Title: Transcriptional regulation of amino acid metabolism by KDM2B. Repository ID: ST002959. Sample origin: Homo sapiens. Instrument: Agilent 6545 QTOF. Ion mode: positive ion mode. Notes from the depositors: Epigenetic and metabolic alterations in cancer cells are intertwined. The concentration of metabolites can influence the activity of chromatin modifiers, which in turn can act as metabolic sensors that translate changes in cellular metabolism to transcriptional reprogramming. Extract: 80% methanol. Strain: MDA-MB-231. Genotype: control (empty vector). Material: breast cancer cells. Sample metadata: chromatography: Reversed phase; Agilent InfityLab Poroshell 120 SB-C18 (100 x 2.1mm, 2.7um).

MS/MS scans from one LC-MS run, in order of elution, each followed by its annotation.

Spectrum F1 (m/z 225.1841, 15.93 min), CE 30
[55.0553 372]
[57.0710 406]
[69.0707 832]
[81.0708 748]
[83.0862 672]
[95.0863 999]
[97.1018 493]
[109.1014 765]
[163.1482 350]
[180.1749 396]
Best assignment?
Ion formula C14H25O2+; adduct and structure open.
Annotated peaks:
163.1482: C12H19+ (loss of C2H6O2)
109.1014: C8H13+
97.1018: C7H13+
95.0863: C7H11+
83.0862: C6H11+
81.0708: C6H9+
69.0707: C5H9+
57.0710: C4H9+
55.0553: C4H7+

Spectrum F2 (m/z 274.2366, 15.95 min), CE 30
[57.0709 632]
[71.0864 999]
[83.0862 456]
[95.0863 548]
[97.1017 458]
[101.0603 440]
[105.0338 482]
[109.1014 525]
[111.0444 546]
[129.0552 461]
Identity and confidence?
Ion formula C15H32NO3+; adduct and structure open.
Annotated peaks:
129.0552: C6H9O3+
111.0444: C6H7O2+
109.1014: C8H13+
101.0603: C5H9O2+
97.1017: C7H13+
95.0863: C7H11+
83.0862: C6H11+
71.0864: C5H11+
57.0709: C4H9+

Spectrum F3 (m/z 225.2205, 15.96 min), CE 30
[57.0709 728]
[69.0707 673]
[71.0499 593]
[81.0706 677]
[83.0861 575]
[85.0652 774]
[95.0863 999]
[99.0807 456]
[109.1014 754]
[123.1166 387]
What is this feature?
Ion formula C15H29O+; adduct and structure open.
Annotated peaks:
123.1166: C9H15+
109.1014: C8H13+
99.0807: C6H11O+
95.0863: C7H11+
85.0652: C5H9O+
83.0861: C6H11+
81.0706: C6H9+
71.0499: C4H7O+
69.0707: C5H9+
57.0709: C4H9+
